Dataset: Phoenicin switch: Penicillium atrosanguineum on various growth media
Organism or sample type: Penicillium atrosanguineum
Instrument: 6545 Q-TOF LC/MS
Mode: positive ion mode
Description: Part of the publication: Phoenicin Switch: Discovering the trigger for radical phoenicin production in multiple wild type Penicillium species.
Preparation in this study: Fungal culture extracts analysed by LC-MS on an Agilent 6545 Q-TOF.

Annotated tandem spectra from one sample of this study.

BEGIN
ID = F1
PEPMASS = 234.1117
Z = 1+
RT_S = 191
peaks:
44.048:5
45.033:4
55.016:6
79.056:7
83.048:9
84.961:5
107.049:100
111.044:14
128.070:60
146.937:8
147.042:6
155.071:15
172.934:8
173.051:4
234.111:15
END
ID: Ion formula C13H16NO3+; adduct and structure open. Estimated probability 0.99.
Annotated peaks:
- 234.111 = C13H16NO3+ precursor
- 155.071 = C8H11O3+ loss of C5H5N
- 128.070 = C6H10NO2+ loss of C7H6O
- 111.044 = C6H7O2+ loss of C7H9NO
- 107.049 = C7H7O+ loss of C6H9NO2
- 83.048 = C5H7O+ loss of C8H9NO2
- 45.033 = C2H5O+ loss of C11H11NO2
- 44.048 = C2H6N+ loss of C11H10O3

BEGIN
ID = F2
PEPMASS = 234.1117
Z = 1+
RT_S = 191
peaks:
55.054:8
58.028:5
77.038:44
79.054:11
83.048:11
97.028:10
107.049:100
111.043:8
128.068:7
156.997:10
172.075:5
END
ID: Ion formula C13H16NO3+; adduct and structure open. Estimated probability 1.00.
Annotated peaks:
- 172.075 = C11H10NO+ loss of C2H6O2
- 111.043 = C6H7O2+ loss of C7H9NO
- 107.049 = C7H7O+ loss of C6H9NO2
- 97.028 = C5H5O2+ loss of C8H11NO
- 83.048 = C5H7O+ loss of C8H9NO2
- 79.054 = C6H7+ loss of C7H9NO3
- 77.038 = C6H5+ loss of C7H11NO3
- 58.028 = C2H4NO+ loss of C11H12O2
- 55.054 = C4H7+ loss of C9H9NO3

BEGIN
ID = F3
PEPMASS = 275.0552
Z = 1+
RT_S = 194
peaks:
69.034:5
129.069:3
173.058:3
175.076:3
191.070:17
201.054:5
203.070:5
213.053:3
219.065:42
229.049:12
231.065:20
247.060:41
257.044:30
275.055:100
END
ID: Likely formula C14H10O6 ([M+H]+, ion C14H11O6+). Estimated probability 0.71.
Annotated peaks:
- 275.055 = C14H11O6+ precursor
- 257.044 = C14H9O5+ loss of H2O
- 247.060 = C13H11O5+ loss of CO
- 231.065 = C13H11O4+ loss of CO2
- 229.049 = C13H9O4+ loss of CH2O2
- 219.065 = C12H11O4+ loss of C2O2
- 213.053 = C13H9O3+ loss of CH2O3
- 203.070 = C12H11O3+ loss of C2O3
- 201.054 = C12H9O3+ loss of C2H2O3
- 191.070 = C11H11O3+ loss of C3O3
- 69.034 = C4H5O+
Ranked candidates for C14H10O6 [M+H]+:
- 3,4,8,9-tetrahydroxy-1-methylbenzo[c]chromen-6-one, Cc1cc(O)c(O)c2oc(=O)c3cc(O)c(O)cc3c12 0.06
- 3,4,9,10-tetrahydroxy-8-methylbenzo[c]chromen-6-one, Cc1cc2c(=O)oc3c(O)c(O)ccc3c2c(O)c1O 0.04
- 1,2,3-trihydroxy-6-methoxyxanthen-9-one, COc1ccc2c(=O)c3c(O)c(O)c(O)cc3oc2c1 0.04
- other 0.86

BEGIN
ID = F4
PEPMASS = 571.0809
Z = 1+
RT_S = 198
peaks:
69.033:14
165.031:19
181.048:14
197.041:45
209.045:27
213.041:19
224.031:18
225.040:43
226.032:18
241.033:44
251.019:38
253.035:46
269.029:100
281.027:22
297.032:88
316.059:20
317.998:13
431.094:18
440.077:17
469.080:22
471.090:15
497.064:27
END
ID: No annotation.

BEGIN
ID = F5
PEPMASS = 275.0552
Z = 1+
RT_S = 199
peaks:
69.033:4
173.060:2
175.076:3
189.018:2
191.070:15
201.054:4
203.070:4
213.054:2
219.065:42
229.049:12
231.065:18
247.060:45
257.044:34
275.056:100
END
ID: Likely formula C14H10O6 ([M+H]+, ion C14H11O6+). Estimated probability 0.71.
Annotated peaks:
- 275.056 = C14H11O6+ precursor
- 257.044 = C14H9O5+ loss of H2O
- 247.060 = C13H11O5+ loss of CO
- 231.065 = C13H11O4+ loss of CO2
- 229.049 = C13H9O4+ loss of CH2O2
- 219.065 = C12H11O4+ loss of C2O2
- 213.054 = C13H9O3+ loss of CH2O3
- 203.070 = C12H11O3+ loss of C2O3
- 201.054 = C12H9O3+ loss of C2H2O3
- 191.070 = C11H11O3+ loss of C3O3
- 175.076 = C11H11O2+ loss of C3O4
- 173.060 = C11H9O2+ loss of C3H2O4
- 69.033 = C4H5O+
Ranked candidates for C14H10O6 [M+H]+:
- 3,4,8,9-tetrahydroxy-1-methylbenzo[c]chromen-6-one, Cc1cc(O)c(O)c2oc(=O)c3cc(O)c(O)cc3c12 0.06
- 3,4,9,10-tetrahydroxy-8-methylbenzo[c]chromen-6-one, Cc1cc2c(=O)oc3c(O)c(O)ccc3c2c(O)c1O 0.04
- 1,2,3-trihydroxy-6-methoxyxanthen-9-one, COc1ccc2c(=O)c3c(O)c(O)c(O)cc3oc2c1 0.04
- other 0.86

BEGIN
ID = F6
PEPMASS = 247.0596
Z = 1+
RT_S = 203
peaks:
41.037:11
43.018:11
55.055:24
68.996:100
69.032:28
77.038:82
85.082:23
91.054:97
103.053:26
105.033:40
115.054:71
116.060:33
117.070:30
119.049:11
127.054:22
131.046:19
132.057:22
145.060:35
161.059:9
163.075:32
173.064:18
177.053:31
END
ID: Tentative composition C13H11O5+. Estimated probability 0.81.
Annotated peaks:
- 163.075 = C10H11O2+ loss of C3O3
- 161.059 = C10H9O2+ loss of C3H2O3
- 132.057 = C9H8O+•
- 127.054 = C10H7+ loss of C3H4O5
- 119.049 = C8H7O+ loss of C5H4O4
- 117.070 = C9H9+ loss of C4H2O5
- 115.054 = C9H7+ loss of C4H4O5
- 105.033 = C7H5O+ loss of C6H6O4
- 91.054 = C7H7+ loss of C6H4O5
- 77.038 = C6H5+ loss of C7H6O5
- 68.996 = C3HO2+ loss of C10H10O3
- 43.018 = C2H3O+

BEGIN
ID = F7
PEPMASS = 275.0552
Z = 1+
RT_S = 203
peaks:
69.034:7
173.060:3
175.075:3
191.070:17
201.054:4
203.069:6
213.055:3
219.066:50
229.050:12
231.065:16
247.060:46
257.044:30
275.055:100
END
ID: Likely formula C14H10O6 ([M+H]+, ion C14H11O6+). Estimated probability 0.71.
Annotated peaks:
- 275.055 = C14H11O6+ precursor
- 257.044 = C14H9O5+ loss of H2O
- 247.060 = C13H11O5+ loss of CO
- 231.065 = C13H11O4+ loss of CO2
- 229.050 = C13H9O4+ loss of CH2O2
- 219.066 = C12H11O4+ loss of C2O2
- 213.055 = C13H9O3+ loss of CH2O3
- 203.069 = C12H11O3+ loss of C2O3
- 201.054 = C12H9O3+ loss of C2H2O3
- 191.070 = C11H11O3+ loss of C3O3
- 175.075 = C11H11O2+ loss of C3O4
- 173.060 = C11H9O2+ loss of C3H2O4
- 69.034 = C4H5O+
Ranked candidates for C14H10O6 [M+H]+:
- 3,4,8,9-tetrahydroxy-1-methylbenzo[c]chromen-6-one, Cc1cc(O)c(O)c2oc(=O)c3cc(O)c(O)cc3c12 0.06
- 3,4,9,10-tetrahydroxy-8-methylbenzo[c]chromen-6-one, Cc1cc2c(=O)oc3c(O)c(O)ccc3c2c(O)c1O 0.04
- 1,2,3-trihydroxy-6-methoxyxanthen-9-one, COc1ccc2c(=O)c3c(O)c(O)c(O)cc3oc2c1 0.04
- other 0.86

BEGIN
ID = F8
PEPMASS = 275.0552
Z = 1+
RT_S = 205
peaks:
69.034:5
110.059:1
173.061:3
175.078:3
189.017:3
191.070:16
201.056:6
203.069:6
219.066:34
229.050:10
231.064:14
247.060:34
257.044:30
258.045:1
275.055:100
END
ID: Likely formula C14H10O6 ([M+H]+, ion C14H11O6+). Estimated probability 0.71.
Annotated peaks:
- 275.055 = C14H11O6+ precursor
- 257.044 = C14H9O5+ loss of H2O
- 247.060 = C13H11O5+ loss of CO
- 231.064 = C13H11O4+ loss of CO2
- 229.050 = C13H9O4+ loss of CH2O2
- 219.066 = C12H11O4+ loss of C2O2
- 203.069 = C12H11O3+ loss of C2O3
- 191.070 = C11H11O3+ loss of C3O3
- 173.061 = C11H9O2+ loss of C3H2O4
- 69.034 = C4H5O+
Ranked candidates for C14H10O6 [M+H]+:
- 3,4,8,9-tetrahydroxy-1-methylbenzo[c]chromen-6-one, Cc1cc(O)c(O)c2oc(=O)c3cc(O)c(O)cc3c12 0.06
- 3,4,9,10-tetrahydroxy-8-methylbenzo[c]chromen-6-one, Cc1cc2c(=O)oc3c(O)c(O)ccc3c2c(O)c1O 0.04
- 1,2,3-trihydroxy-6-methoxyxanthen-9-one, COc1ccc2c(=O)c3c(O)c(O)c(O)cc3oc2c1 0.04
- other 0.86

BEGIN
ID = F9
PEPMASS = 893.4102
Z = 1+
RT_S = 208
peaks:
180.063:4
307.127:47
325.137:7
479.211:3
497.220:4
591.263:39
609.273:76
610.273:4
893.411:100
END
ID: Likely formula C39H62N6O16 ([M+Na]+, ion C39H62N6NaO16+). Estimated probability 0.93.
Annotated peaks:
- 893.411 = C39H62N6NaO16+ precursor
- 180.063 = C7H11NNaO3+
Ranked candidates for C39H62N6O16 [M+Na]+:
- CC(=O)NC(CCCN(O)C(=O)C=C(C)CCOC(=O)C(CCCN(O)C(=O)C=C(C)CCOC(=O)C(CCCN(O)C(=O)C=C(C)CCO)NC(C)=O)NC(C)=O)C(=O)O (in silico) 0.22
- other 0.78

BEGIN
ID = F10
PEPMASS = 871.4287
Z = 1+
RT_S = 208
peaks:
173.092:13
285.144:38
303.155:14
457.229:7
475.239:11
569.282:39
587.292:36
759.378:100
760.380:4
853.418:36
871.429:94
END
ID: Likely formula C39H62N6O16 ([M+H]+, ion C39H63N6O16+). Estimated probability 0.92.
Annotated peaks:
- 871.429 = C39H63N6O16+ precursor
- 853.418 = C39H61N6O15+ loss of H2O
- 173.092 = C7H13N2O3+
Ranked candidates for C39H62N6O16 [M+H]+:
- CC(=O)NC(CCCN(O)C(=O)C=C(C)CCOC(=O)C(CCCN(O)C(=O)C=C(C)CCOC(=O)C(CCCN(O)C(=O)C=C(C)CCO)NC(C)=O)NC(C)=O)C(=O)O (in silico) 0.22
- other 0.78

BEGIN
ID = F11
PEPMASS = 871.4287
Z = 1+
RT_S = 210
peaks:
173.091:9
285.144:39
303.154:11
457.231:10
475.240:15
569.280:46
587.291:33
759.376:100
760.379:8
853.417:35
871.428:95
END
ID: Likely formula C39H62N6O16 ([M+H]+, ion C39H63N6O16+). Estimated probability 0.92.
Annotated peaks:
- 871.428 = C39H63N6O16+ precursor
- 853.417 = C39H61N6O15+ loss of H2O
- 303.154 = C13H23N2O6+
- 173.091 = C7H13N2O3+
Ranked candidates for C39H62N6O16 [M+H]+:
- CC(=O)NC(CCCN(O)C(=O)C=C(C)CCOC(=O)C(CCCN(O)C(=O)C=C(C)CCOC(=O)C(CCCN(O)C(=O)C=C(C)CCO)NC(C)=O)NC(C)=O)C(=O)O (in silico) 0.22
- other 0.78

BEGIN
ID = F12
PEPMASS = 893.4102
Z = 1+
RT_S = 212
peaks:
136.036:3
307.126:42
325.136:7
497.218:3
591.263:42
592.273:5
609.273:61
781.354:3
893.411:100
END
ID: Likely formula C39H62N6O16 ([M+Na]+, ion C39H62N6NaO16+). Estimated probability 0.92.
Annotated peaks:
- 893.411 = C39H62N6NaO16+ precursor
- 781.354 = C33H54N6NaO14+ loss of C6H8O2
- 136.036 = C5H7NNaO2+
Ranked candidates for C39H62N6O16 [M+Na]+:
- CC(=O)NC(CCCN(O)C(=O)C=C(C)CCOC(=O)C(CCCN(O)C(=O)C=C(C)CCOC(=O)C(CCCN(O)C(=O)C=C(C)CCO)NC(C)=O)NC(C)=O)C(=O)O (in silico) 0.22
- other 0.78

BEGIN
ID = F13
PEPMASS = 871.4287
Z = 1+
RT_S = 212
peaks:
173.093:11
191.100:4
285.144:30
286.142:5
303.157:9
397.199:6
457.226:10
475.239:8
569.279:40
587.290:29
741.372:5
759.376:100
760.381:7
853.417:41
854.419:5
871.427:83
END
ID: Likely formula C39H62N6O16 ([M+H]+, ion C39H63N6O16+). Estimated probability 0.92.
Annotated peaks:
- 871.427 = C39H63N6O16+ precursor
- 853.417 = C39H61N6O15+ loss of H2O
- 303.157 = C14H19N6O2+
- 286.142 = C17H20NO3+
- 173.093 = C7H13N2O3+
Ranked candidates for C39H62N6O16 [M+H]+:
- CC(=O)NC(CCCN(O)C(=O)C=C(C)CCOC(=O)C(CCCN(O)C(=O)C=C(C)CCOC(=O)C(CCCN(O)C(=O)C=C(C)CCO)NC(C)=O)NC(C)=O)C(=O)O (in silico) 0.22
- other 0.78

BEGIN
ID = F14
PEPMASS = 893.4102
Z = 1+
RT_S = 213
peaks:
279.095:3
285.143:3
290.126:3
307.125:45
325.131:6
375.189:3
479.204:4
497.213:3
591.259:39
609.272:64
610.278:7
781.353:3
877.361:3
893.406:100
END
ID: Likely formula C39H62N6O16 ([M+Na]+, ion C39H62N6NaO16+). Estimated probability 0.92.
Annotated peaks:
- 893.406 = C39H62N6NaO16+ precursor
- 781.353 = C36H53N4O15+ loss of C3H9N2NaO
Ranked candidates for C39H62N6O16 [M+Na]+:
- CC(=O)NC(CCCN(O)C(=O)C=C(C)CCOC(=O)C(CCCN(O)C(=O)C=C(C)CCOC(=O)C(CCCN(O)C(=O)C=C(C)CCO)NC(C)=O)NC(C)=O)C(=O)O (in silico) 0.22
- other 0.78

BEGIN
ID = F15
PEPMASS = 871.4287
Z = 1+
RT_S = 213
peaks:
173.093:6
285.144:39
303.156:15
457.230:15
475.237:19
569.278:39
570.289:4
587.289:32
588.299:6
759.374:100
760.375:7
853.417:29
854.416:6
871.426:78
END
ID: Likely formula C39H62N6O16 ([M+H]+, ion C39H63N6O16+). Estimated probability 0.91.
Annotated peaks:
- 871.426 = C39H63N6O16+ precursor
- 853.417 = C39H61N6O15+ loss of H2O
- 173.093 = C7H13N2O3+
Ranked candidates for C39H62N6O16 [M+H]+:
- CC(=O)NC(CCCN(O)C(=O)C=C(C)CCOC(=O)C(CCCN(O)C(=O)C=C(C)CCOC(=O)C(CCCN(O)C(=O)C=C(C)CCO)NC(C)=O)NC(C)=O)C(=O)O (in silico) 0.22
- other 0.78

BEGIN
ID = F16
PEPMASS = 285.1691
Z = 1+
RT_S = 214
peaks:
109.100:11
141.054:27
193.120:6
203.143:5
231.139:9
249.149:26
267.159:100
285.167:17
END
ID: Likely formula C15H24O5 ([M+H]+, ion C15H25O5+). Estimated probability 0.97.
Annotated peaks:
- 285.167 = C15H25O5+ precursor
- 267.159 = C15H23O4+ loss of H2O
- 249.149 = C15H21O3+ loss of 2 H2O
- 231.139 = C15H19O2+ loss of 3 H2O
- 203.143 = C14H19O+ loss of CH6O4
- 141.054 = C7H9O3+ loss of C8H16O2
- 109.100 = C8H13+ loss of C7H12O5
Ranked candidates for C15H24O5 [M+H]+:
- 6-(2,9-dihydroxynonyl)-4-hydroxy-3-methyl-2H-pyran-2-one, Cc1c(O)cc(CC(O)CCCCCCCO)oc1=O 0.23
- other 0.77

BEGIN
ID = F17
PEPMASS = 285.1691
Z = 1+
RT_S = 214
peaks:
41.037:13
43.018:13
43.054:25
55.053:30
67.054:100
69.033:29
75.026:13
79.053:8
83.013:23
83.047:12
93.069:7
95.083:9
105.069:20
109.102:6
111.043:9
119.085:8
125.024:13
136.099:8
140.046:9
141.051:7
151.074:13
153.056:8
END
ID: Level 3: related to the [M+H]+ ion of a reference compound, Cc1c(O)cc(CC(O)C(C)C(O)C(C)C)oc1=O, with +CH2 (+14.0157 Da). That gives C15H24O5 ([M+H]+). The link is tentative.
Annotated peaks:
- 125.024 = C6H5O3+ loss of C9H20O2
- 119.085 = C9H11+ loss of C6H14O5
- 111.043 = C6H7O2+ loss of C9H18O3
- 109.102 = C8H13+ loss of C7H12O5
- 105.069 = C8H9+ loss of C7H16O5
- 93.069 = C7H9+ loss of C8H16O5
- 83.013 = C4H3O2+
- 79.053 = C6H7+
- 69.033 = C4H5O+
- 67.054 = C5H7+
- 55.053 = C4H7+
- 43.054 = C3H7+
- 43.018 = C2H3O+

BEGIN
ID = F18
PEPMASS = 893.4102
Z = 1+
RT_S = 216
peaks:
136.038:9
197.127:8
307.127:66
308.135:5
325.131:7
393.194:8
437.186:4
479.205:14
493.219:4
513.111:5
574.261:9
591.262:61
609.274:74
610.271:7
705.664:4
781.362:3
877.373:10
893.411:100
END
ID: Likely formula C39H62N6O16 ([M+Na]+, ion C39H62N6NaO16+). Estimated probability 0.90.
Annotated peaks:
- 893.411 = C39H62N6NaO16+ precursor
- 136.038 = C7H6NO2+
Ranked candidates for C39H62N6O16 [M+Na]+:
- CC(=O)NC(CCCN(O)C(=O)C=C(C)CCOC(=O)C(CCCN(O)C(=O)C=C(C)CCOC(=O)C(CCCN(O)C(=O)C=C(C)CCO)NC(C)=O)NC(C)=O)C(=O)O (in silico) 0.22
- other 0.78

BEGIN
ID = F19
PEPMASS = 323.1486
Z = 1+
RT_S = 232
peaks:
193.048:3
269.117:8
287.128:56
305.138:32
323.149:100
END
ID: Likely formula C17H22O6 ([M+H]+, ion C17H23O6+). Estimated probability 0.87.
Annotated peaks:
- 323.149 = C17H23O6+ precursor
- 305.138 = C17H21O5+ loss of H2O
- 287.128 = C17H19O4+ loss of 2 H2O
- 269.117 = C17H17O3+ loss of 3 H2O
- 193.048 = C10H9O4+ loss of C7H14O2

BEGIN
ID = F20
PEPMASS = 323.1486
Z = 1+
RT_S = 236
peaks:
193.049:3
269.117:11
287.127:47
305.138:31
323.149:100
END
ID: Likely formula C17H22O6 ([M+H]+, ion C17H23O6+). Estimated probability 0.87.
Annotated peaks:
- 323.149 = C17H23O6+ precursor
- 305.138 = C17H21O5+ loss of H2O
- 287.127 = C17H19O4+ loss of 2 H2O
- 269.117 = C17H17O3+ loss of 3 H2O
- 193.049 = C10H9O4+ loss of C7H14O2

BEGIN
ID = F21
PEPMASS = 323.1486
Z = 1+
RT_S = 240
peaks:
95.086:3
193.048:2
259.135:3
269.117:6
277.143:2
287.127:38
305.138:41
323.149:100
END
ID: Likely formula C17H22O6 ([M+H]+, ion C17H23O6+). Estimated probability 0.87.
Annotated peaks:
- 323.149 = C17H23O6+ precursor
- 305.138 = C17H21O5+ loss of H2O
- 287.127 = C17H19O4+ loss of 2 H2O
- 277.143 = C16H21O4+ loss of CH2O2
- 269.117 = C17H17O3+ loss of 3 H2O
- 193.048 = C10H9O4+ loss of C7H14O2
- 95.086 = C7H11+

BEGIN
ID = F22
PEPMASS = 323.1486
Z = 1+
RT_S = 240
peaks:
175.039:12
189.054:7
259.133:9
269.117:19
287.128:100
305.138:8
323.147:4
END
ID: Likely formula C17H22O6 ([M+H]+, ion C17H23O6+). Estimated probability 0.92.
Annotated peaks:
- 323.147 = C17H23O6+ precursor
- 305.138 = C17H21O5+ loss of H2O
- 287.128 = C17H19O4+ loss of 2 H2O
- 269.117 = C17H17O3+ loss of 3 H2O
- 259.133 = C16H19O3+ loss of CH2O2 + H2O
- 189.054 = C11H9O3+ loss of C6H14O3
- 175.039 = C10H7O3+ loss of C7H16O3

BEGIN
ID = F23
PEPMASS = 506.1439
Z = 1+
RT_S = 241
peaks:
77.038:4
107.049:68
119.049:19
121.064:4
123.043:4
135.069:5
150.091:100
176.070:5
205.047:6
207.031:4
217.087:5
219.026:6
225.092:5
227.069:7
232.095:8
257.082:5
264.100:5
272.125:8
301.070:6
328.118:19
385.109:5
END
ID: No confident match or formula.

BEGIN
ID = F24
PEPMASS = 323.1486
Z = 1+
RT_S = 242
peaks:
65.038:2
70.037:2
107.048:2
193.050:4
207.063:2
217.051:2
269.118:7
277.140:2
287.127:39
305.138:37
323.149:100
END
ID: Likely formula C17H22O6 ([M+H]+, ion C17H23O6+). Estimated probability 0.86.
Annotated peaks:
- 323.149 = C17H23O6+ precursor
- 305.138 = C17H21O5+ loss of H2O
- 287.127 = C17H19O4+ loss of 2 H2O
- 269.118 = C17H17O3+ loss of 3 H2O
- 193.050 = C10H9O4+ loss of C7H14O2
- 107.048 = C7H7O+
- 65.038 = C5H5+

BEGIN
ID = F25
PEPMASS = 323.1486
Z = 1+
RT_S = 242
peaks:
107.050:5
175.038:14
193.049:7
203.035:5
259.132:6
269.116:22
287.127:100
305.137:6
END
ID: Likely formula C17H22O6 ([M+H]+, ion C17H23O6+). Estimated probability 0.91.
Annotated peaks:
- 305.137 = C17H21O5+ loss of H2O
- 287.127 = C17H19O4+ loss of 2 H2O
- 269.116 = C17H17O3+ loss of 3 H2O
- 259.132 = C16H19O3+ loss of CH2O2 + H2O
- 193.049 = C10H9O4+ loss of C7H14O2
- 175.038 = C10H7O3+ loss of C7H16O3
